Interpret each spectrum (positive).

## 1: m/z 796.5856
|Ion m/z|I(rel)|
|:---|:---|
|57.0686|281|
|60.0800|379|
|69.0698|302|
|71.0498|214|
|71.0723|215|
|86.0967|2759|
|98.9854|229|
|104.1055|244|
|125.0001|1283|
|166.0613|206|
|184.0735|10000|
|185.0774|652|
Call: Composition C45H83NO8P+; not identified further. Likely class: Glycerophospholipids. (p = 0.94). It comes off at 916 s.
Peak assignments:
125.0001 C2H6O4P+
86.0967 C5H12N+

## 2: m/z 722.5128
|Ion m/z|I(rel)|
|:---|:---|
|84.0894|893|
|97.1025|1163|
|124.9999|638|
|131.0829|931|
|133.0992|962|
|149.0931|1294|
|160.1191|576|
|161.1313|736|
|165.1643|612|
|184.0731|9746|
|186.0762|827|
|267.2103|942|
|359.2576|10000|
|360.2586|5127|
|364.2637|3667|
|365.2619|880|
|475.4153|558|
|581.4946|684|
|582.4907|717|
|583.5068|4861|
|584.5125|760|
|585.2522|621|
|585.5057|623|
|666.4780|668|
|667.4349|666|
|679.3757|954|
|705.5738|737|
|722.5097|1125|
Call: Composition C41H73NO7P+; not identified further. Likely class: Glycerophospholipids. (p = 1.00). It comes off at 914 s.
Peak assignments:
722.5097 precursor
583.5068 C39H67O3+ (C2H6NO4P lost)
582.4907 C38H64NO3+ (C3H9O4P lost)
581.4946 C39H65O3+ (C2H8NO4P lost)
475.4153 C31H55O3+
364.2637 C25H34NO+
359.2576 C23H35O3+
267.2103 C20H27+
165.1643 C12H21+
124.9999 C2H6O4P+

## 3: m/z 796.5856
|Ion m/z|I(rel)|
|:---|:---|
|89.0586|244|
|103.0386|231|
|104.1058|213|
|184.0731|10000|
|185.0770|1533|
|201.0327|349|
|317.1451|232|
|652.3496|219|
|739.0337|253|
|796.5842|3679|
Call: Composition C45H83NO8P+; not identified further. Likely class: Glycerophospholipids. (p = 0.99). It comes off at 917 s.

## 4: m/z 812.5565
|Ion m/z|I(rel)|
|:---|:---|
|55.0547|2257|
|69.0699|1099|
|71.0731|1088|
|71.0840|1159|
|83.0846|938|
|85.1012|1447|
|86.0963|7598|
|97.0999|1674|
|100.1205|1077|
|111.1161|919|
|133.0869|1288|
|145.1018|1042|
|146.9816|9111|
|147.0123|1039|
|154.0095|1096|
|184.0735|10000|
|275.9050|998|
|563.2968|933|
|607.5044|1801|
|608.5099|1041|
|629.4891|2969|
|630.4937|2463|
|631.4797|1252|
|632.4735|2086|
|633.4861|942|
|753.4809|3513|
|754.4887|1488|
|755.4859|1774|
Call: Composition C46H80NNaO7P+; not identified further. Likely class: Glycerophospholipids. This ion alone may not settle the call. (p = 0.93). It comes off at 907 s.
Peak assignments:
755.4859 C42H71NNaO7P+•
754.4887 C43H72NaO7P+•
753.4809 C43H71NaO7P+ (C3H9N lost)
146.9816 C2H5NaO4P+
145.1018 C11H13+
111.1161 C8H15+
86.0963 C5H12N+
85.1012 C6H13+
83.0846 C6H11+
69.0699 C5H9+
55.0547 C4H7+

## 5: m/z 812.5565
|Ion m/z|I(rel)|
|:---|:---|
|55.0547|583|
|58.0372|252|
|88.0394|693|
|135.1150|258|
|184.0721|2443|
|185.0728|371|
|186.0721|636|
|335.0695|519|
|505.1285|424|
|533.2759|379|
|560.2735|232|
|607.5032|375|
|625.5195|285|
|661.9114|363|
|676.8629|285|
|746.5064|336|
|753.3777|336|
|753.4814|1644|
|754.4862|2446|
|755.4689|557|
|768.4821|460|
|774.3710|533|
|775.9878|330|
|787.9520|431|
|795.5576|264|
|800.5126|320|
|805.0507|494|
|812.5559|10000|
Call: Composition C46H80NNaO7P+; not identified further. Likely class: Glycerophospholipids. This ion alone may not settle the call. (p = 0.93). It comes off at 907 s.
Peak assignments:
812.5559 precursor
795.5576 C46H79NNaO6P+•
754.4862 C43H72NaO7P+•
753.4814 C43H71NaO7P+ (C3H9N lost)
746.5064 C41H74NNaO7P+ (C5H6 lost)
560.2735 C28H44NNaO7P+
88.0394 C3H6NO2+
55.0547 C4H7+

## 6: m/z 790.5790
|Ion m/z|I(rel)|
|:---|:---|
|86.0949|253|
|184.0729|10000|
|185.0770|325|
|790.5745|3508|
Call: Level 3: PC O-38:7 | C46H80NO7P | [M+H]+. It comes off at 910 s.

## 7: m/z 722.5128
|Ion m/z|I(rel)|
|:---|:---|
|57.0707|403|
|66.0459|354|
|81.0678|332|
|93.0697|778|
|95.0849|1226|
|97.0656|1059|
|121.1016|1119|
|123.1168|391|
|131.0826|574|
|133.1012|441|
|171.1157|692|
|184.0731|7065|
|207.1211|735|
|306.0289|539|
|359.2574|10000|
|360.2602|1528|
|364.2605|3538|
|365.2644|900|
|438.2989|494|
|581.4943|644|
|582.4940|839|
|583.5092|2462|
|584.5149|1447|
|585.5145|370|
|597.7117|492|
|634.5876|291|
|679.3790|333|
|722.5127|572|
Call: Composition C41H73NO7P+; not identified further. Likely class: Glycerophospholipids. (p = 0.99). It comes off at 911 s.
Peak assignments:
722.5127 precursor
583.5092 C39H67O3+ (C2H6NO4P lost)
581.4943 C39H65O3+ (C2H8NO4P lost)
438.2989 C21H45NO6P+
364.2605 C18H39NO4P+
359.2574 C23H35O3+
171.1157 C13H15+
133.1012 C10H13+
121.1016 C9H13+
97.0656 C6H9O+
95.0849 C7H11+
93.0697 C7H9+
57.0707 C4H9+

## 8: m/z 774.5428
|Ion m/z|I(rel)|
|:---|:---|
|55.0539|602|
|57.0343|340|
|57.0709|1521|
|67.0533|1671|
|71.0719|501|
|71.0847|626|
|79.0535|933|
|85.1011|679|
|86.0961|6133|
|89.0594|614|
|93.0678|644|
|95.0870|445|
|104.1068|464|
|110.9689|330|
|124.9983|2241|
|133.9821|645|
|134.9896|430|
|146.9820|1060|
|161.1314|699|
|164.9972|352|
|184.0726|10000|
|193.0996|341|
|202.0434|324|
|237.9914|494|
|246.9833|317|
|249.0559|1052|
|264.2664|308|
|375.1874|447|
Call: Composition C43H78NNaO7P+; not identified further. Likely class: Glycerophospholipids. This ion alone may not settle the call. (p = 0.94). It comes off at 909 s.
Peak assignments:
161.1314 C12H17+
146.9820 C2H5NaO4P+
104.1068 C5H14NO+
86.0961 C5H12N+
85.1011 C6H13+
79.0535 C6H7+
71.0847 C5H11+
67.0533 C5H7+
55.0539 C4H7+

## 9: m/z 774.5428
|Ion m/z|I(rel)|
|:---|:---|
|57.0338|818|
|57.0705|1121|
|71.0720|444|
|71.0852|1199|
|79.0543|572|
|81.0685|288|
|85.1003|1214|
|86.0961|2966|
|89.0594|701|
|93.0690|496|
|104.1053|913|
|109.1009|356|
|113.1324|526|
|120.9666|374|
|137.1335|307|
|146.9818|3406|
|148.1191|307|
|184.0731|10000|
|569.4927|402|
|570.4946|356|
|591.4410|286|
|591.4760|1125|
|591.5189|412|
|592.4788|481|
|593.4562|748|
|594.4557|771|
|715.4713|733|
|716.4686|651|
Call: Composition C43H78NNaO7P+; not identified further. Likely class: Glycerophospholipids. This ion alone may not settle the call. (p = 0.93). It comes off at 901 s.
Peak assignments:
146.9818 C2H5NaO4P+
113.1324 C8H17+
93.0690 C7H9+
86.0961 C5H12N+
85.1003 C6H13+
79.0543 C6H7+
71.0852 C5H11+
57.0705 C4H9+
57.0338 C3H5O+

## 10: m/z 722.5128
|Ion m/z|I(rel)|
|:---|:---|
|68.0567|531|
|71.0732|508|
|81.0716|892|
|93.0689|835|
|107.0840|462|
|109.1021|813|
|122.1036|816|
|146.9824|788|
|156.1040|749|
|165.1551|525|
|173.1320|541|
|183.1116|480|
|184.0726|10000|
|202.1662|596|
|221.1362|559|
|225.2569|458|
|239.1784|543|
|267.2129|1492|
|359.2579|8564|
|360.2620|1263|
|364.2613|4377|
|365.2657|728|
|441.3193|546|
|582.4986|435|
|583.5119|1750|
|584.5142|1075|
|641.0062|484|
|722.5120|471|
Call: Composition C41H73NO7P+; not identified further. Likely class: Glycerophospholipids. (p = 0.99). It comes off at 910 s.
Peak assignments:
722.5120 precursor
582.4986 C35H69NO3P+ (C6H4O4 lost)
359.2579 C23H35O3+
239.1784 C18H23+
225.2569 C16H33+
173.1320 C13H17+
109.1021 C8H13+
93.0689 C7H9+

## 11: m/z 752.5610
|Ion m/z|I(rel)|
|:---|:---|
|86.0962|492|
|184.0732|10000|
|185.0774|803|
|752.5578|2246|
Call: Composition C43H79NO7P+; not identified further. Likely class: Glycerophospholipids. (p = 0.99). It comes off at 911 s.
Peak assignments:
752.5578 precursor
86.0962 C5H12N+

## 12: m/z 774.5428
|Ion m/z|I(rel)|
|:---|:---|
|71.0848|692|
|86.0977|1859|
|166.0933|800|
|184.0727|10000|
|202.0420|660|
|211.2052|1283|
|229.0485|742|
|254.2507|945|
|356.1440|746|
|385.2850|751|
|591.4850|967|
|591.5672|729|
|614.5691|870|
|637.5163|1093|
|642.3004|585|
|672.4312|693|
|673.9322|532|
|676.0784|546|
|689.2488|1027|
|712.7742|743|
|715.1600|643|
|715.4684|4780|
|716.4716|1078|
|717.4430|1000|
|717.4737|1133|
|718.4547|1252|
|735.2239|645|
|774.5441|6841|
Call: Composition C43H78NNaO7P+; not identified further. Likely class: Glycerophospholipids. This ion alone may not settle the call. (p = 0.97). It comes off at 909 s.
Peak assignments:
774.5441 precursor
715.4684 C40H69NaO7P+ (C3H9N lost)
229.0485 C13H9O4+
211.2052 C14H27O+
71.0848 C5H11+

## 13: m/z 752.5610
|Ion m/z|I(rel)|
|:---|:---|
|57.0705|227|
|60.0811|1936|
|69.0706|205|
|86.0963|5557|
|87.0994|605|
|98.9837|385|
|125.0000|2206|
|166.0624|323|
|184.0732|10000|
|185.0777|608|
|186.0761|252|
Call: Composition C43H79NO7P+; not identified further. Likely class: Glycerophospholipids. (p = 0.99). It comes off at 910 s.
Peak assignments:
125.0000 C2H6O4P+
86.0963 C5H12N+
60.0811 C3H10N+

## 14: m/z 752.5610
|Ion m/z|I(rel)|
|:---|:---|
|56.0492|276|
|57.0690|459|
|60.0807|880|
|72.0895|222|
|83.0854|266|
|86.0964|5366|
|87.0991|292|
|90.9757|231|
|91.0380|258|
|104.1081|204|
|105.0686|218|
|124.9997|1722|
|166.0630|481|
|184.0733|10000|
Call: Composition C43H79NO7P+; not identified further. Likely class: Glycerophospholipids. (p = 0.99). It comes off at 917 s.
Peak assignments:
166.0630 C5H13NO3P+
124.9997 C2H6O4P+
86.0964 C5H12N+
60.0807 C3H10N+
57.0690 C4H9+

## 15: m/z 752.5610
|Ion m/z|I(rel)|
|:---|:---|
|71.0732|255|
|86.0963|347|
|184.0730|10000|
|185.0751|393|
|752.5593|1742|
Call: The ion is best explained as C43H79NO7P+. It comes off at 917 s.

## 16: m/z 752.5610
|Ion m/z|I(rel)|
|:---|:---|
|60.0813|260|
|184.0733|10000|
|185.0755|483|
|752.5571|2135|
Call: Composition C43H79NO7P+; not identified further. Likely class: Glycerophospholipids. (p = 0.99). It comes off at 910 s.

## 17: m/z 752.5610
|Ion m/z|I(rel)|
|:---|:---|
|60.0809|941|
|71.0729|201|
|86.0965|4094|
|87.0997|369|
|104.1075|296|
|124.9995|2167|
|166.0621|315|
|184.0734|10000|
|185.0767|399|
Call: Composition C43H79NO7P+; not identified further. Likely class: Glycerophospholipids. (p = 0.99). It comes off at 904 s.
Peak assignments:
124.9995 C2H6O4P+
86.0965 C5H12N+
60.0809 C3H10N+

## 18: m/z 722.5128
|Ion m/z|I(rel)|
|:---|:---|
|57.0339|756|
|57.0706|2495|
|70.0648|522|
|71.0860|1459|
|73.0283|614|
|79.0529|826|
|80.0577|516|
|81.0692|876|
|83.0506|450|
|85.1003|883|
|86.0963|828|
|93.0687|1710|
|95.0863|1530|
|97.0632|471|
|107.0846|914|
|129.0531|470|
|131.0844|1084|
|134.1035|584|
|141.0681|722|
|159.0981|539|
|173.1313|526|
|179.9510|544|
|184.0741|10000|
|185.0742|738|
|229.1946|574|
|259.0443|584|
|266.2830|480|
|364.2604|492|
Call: Composition C41H73NO7P+; not identified further. Likely class: Glycerophospholipids. (p = 0.90). It comes off at 912 s.
Peak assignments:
364.2604 C18H39NO4P+
266.2830 C18H36N+
229.1946 C17H25+
141.0681 C4H14O3P+
107.0846 C8H11+
95.0863 C7H11+
86.0963 C5H12N+
85.1003 C6H13+
81.0692 C6H9+
73.0283 C3H5O2+
71.0860 C5H11+
70.0648 C4H8N+
57.0706 C4H9+
57.0339 C3H5O+

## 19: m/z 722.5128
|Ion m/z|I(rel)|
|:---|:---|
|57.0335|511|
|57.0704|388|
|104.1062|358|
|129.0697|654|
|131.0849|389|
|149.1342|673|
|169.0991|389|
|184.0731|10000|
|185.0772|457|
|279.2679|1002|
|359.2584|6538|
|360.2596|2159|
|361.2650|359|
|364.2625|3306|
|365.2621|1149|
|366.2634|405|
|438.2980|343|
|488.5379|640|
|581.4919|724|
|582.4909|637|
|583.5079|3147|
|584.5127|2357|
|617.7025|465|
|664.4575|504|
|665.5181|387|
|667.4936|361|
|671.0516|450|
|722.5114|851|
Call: Composition C41H73NO7P+; not identified further. Likely class: Glycerophospholipids. (p = 1.00). It comes off at 909 s.
Peak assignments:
722.5114 precursor
584.5127 C39H68O3+•
583.5079 C39H67O3+ (C2H6NO4P lost)
581.4919 C39H65O3+ (C2H8NO4P lost)
359.2584 C23H35O3+
279.2679 C19H35O+
129.0697 C10H9+
57.0335 C3H5O+

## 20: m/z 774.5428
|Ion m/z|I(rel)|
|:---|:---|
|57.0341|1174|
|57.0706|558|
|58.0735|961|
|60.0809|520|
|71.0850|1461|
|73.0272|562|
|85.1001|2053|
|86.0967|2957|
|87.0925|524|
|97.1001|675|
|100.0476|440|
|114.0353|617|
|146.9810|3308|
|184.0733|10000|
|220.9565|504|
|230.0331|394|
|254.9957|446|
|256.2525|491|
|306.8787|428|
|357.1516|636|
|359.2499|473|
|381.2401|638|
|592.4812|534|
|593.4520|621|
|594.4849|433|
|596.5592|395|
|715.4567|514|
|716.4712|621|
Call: Composition C43H78NNaO7P+; not identified further. Likely class: Glycerophospholipids. This ion alone may not settle the call. (p = 0.95). It comes off at 909 s.
Peak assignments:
592.4812 C34H68NNaO3P+ (C9H10O4 lost)
146.9810 C2H5NaO4P+
86.0967 C5H12N+
71.0850 C5H11+
60.0809 C3H10N+
57.0706 C4H9+
57.0341 C3H5O+

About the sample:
Species: Tunicata
Instrument: 6545 Q-TOF LC/MS
Preparation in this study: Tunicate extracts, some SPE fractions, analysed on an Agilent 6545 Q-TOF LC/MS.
Method: Agilent 6545 Q-TOF LC/MS
Material: tunicate
Title: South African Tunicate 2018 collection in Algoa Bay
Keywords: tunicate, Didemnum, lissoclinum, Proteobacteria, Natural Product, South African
